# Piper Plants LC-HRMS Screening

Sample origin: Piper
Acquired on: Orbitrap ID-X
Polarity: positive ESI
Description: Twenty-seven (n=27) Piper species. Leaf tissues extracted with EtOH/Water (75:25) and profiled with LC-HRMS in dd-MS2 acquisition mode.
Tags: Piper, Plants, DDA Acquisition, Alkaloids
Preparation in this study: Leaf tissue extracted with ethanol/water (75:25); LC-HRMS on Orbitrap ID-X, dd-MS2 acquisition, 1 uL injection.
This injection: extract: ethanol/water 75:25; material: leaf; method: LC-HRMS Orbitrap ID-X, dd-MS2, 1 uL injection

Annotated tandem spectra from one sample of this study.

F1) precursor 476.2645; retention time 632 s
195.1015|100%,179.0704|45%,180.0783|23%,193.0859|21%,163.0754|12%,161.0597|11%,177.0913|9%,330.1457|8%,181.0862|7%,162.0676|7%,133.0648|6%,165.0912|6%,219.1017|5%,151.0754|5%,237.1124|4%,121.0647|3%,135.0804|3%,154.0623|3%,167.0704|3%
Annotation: Ion C26H38NO7+, likely [M+NH4]+ of C26H34O7; structure open.
Peak assignments: m/z 219.1017 C13H15O3+; m/z 195.1015 C11H15O3+; m/z 193.0859 C11H13O3+; m/z 181.0862 C10H13O3+; m/z 180.0783 C10H12O3+•; m/z 179.0704 C10H11O3+; m/z 177.0913 C11H13O2+; m/z 165.0912 C10H13O2+; m/z 163.0754 C10H11O2+; m/z 161.0597 C10H9O2+; m/z 151.0754 C9H11O2+; m/z 133.0648 C9H9O+

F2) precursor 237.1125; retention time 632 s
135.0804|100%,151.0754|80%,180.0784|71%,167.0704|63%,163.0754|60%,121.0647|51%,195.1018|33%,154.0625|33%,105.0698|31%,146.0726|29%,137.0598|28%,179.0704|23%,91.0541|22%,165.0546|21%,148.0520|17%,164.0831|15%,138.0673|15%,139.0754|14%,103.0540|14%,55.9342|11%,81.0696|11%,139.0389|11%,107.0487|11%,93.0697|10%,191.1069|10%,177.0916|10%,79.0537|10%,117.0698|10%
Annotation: Ion C13H17O4+, likely [M+H]+ of C13H16O4; structure open.
Peak assignments: m/z 195.1018 C11H15O3+ loss of C2H2O; m/z 191.1069 C12H15O2+ loss of CH2O2; m/z 180.0784 C10H12O3+•; m/z 179.0704 C10H11O3+ loss of C3H6O; m/z 177.0916 C11H13O2+ loss of C2H4O2; m/z 167.0704 C9H11O3+ loss of C4H6O; m/z 165.0546 C9H9O3+ loss of C4H8O; m/z 164.0831 C10H12O2+•; m/z 163.0754 C10H11O2+ loss of C3H6O2; m/z 154.0625 C8H10O3+•; m/z 151.0754 C9H11O2+ loss of C4H6O2; m/z 148.0520 C9H8O2+•; m/z 146.0726 C10H10O+•; m/z 139.0754 C8H11O2+ loss of C5H6O2; m/z 139.0389 C7H7O3+ loss of C6H10O; m/z 138.0673 C8H10O2+•; m/z 137.0598 C8H9O2+; m/z 135.0804 C9H11O+; m/z 121.0647 C8H9O+; m/z 117.0698 C9H9+; m/z 107.0487 C7H7O+; m/z 105.0698 C8H9+; m/z 103.0540 C8H7+; m/z 93.0697 C7H9+; m/z 91.0541 C7H7+; m/z 81.0696 C6H9+; m/z 79.0537 C6H7+

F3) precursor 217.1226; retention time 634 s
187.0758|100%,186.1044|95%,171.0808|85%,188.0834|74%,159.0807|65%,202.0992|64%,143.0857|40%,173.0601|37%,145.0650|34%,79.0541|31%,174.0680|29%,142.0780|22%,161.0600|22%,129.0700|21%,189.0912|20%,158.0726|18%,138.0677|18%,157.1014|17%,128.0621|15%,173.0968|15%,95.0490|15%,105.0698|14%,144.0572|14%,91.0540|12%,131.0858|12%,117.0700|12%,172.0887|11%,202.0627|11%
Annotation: Composition C14H17O2+; not identified further.
Peak assignments: m/z 202.0992 C13H14O2+•; m/z 189.0912 C12H13O2+ loss of C2H4; m/z 188.0834 C12H12O2+•; m/z 187.0758 C12H11O2+ loss of C2H6; m/z 186.1044 C13H14O+•; m/z 174.0680 C11H10O2+•; m/z 173.0601 C11H9O2+ loss of C3H8; m/z 172.0887 C12H12O+•; m/z 171.0808 C12H11O+ loss of C2H6O; m/z 161.0600 C10H9O2+ loss of C4H8; m/z 159.0807 C11H11O+ loss of C3H6O; m/z 158.0726 C11H10O+•; m/z 157.1014 C12H13+ loss of C2H4O2; m/z 145.0650 C10H9O+ loss of C4H8O; m/z 144.0572 C10H8O+•; m/z 143.0857 C11H11+ loss of C3H6O2; m/z 142.0780 C11H10+•; m/z 138.0677 C8H10O2+•; m/z 131.0858 C10H11+ loss of C4H6O2; m/z 129.0700 C10H9+ loss of C4H8O2; m/z 128.0621 C10H8+•; m/z 117.0700 C9H9+; m/z 105.0698 C8H9+; m/z 95.0490 C6H7O+; m/z 91.0540 C7H7+; m/z 79.0541 C6H7+

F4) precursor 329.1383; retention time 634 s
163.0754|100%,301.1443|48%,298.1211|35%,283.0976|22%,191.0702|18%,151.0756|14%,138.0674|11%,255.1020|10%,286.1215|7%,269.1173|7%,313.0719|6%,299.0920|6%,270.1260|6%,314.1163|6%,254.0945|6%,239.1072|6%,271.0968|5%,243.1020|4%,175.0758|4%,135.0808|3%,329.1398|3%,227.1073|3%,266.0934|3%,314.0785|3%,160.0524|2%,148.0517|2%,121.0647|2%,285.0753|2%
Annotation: Composition C19H21O5+; not identified further.
Peak assignments: m/z 329.1398 C19H21O5+ precursor; m/z 299.0920 C17H15O5+ loss of C2H6; m/z 271.0968 C16H15O4+ loss of C3H6O; m/z 269.1173 C17H17O3+ loss of C2H4O2; m/z 255.1020 C16H15O3+ loss of C3H6O2; m/z 239.1072 C16H15O2+ loss of C3H6O3; m/z 191.0702 C11H11O3+; m/z 163.0754 C10H11O2+; m/z 151.0756 C9H11O2+; m/z 138.0674 C8H10O2+•

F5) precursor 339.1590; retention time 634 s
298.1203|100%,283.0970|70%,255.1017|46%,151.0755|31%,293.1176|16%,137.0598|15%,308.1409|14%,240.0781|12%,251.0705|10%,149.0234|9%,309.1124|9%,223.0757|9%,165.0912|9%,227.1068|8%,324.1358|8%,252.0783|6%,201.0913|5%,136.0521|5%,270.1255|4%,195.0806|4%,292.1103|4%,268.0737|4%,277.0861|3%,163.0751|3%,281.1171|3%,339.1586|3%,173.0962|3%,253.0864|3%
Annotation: Composition C21H23O4+; not identified further.
Peak assignments: m/z 339.1586 C21H23O4+ precursor; m/z 309.1124 C19H17O4+ loss of C2H6; m/z 308.1409 C20H20O3+•; m/z 298.1203 C18H18O4+•; m/z 293.1176 C19H17O3+ loss of C2H6O; m/z 283.0970 C17H15O4+ loss of C4H8; m/z 255.1017 C16H15O3+ loss of C5H8O; m/z 251.0705 C16H11O3+ loss of C5H12O; m/z 240.0781 C15H12O3+•; m/z 227.1068 C15H15O2+; m/z 223.0757 C15H11O2+; m/z 201.0913 C13H13O2+; m/z 165.0912 C10H13O2+; m/z 151.0755 C9H11O2+; m/z 149.0234 C8H5O3+; m/z 137.0598 C8H9O2+

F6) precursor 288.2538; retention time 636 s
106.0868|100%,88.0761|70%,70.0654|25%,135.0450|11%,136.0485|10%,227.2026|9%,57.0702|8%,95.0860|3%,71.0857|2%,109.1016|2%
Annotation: Lauryl diethanolamide, C16H33NO3, [M+H]+, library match (level 2). SMILES CCCCCCCCCCCC(=O)N(CCO)CCO The spectrum does not place double bonds or branches.
Peak assignments: m/z 109.1016 C8H13+; m/z 106.0868 C4H12NO2+; m/z 95.0860 C7H11+; m/z 88.0761 C4H10NO+; m/z 71.0857 C5H11+; m/z 70.0654 C4H8N+; m/z 57.0702 C4H9+

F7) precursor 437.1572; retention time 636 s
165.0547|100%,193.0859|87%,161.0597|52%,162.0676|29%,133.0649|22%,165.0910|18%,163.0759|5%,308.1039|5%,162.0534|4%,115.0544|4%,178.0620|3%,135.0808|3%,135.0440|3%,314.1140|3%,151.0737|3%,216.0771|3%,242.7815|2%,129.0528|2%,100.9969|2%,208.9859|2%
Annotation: Ion C23H26NaO7+, likely [M+Na]+ of C23H26O7; structure open. Class: Benzene and substituted derivatives.
Chance of each structure for C23H26O7 [M+Na]+: C=CCc1cc(OC)c(OC(C)C(OC(C)=O)c2ccc3c(c2)OCO3)c(OC)c1, p=0.50; other, p=0.50
Peak assignments: m/z 193.0859 C11H13O3+; m/z 165.0910 C10H13O2+; m/z 165.0547 C9H9O3+; m/z 163.0759 C10H11O2+; m/z 162.0676 C10H10O2+•; m/z 161.0597 C10H9O2+; m/z 133.0649 C9H9O+

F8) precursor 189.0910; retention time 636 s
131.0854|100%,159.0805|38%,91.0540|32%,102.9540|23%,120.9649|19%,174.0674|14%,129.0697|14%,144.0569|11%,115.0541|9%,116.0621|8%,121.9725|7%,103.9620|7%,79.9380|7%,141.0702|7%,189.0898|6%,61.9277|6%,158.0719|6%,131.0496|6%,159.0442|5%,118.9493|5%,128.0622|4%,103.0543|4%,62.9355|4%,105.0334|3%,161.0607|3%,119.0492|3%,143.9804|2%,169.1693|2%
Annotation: Composition C12H13O2+; not identified further.
Peak assignments: m/z 189.0898 C12H13O2+ precursor; m/z 174.0674 C11H10O2+•; m/z 159.0805 C11H11O+ loss of CH2O; m/z 159.0442 C10H7O2+ loss of C2H6; m/z 144.0569 C10H8O+•; m/z 141.0702 C11H9+ loss of CH4O2; m/z 131.0854 C10H11+ loss of C2H2O2; m/z 131.0496 C9H7O+ loss of C3H6O; m/z 129.0697 C10H9+ loss of C2H4O2; m/z 115.0541 C9H7+ loss of C3H6O2; m/z 91.0540 C7H7+ loss of C5H6O2
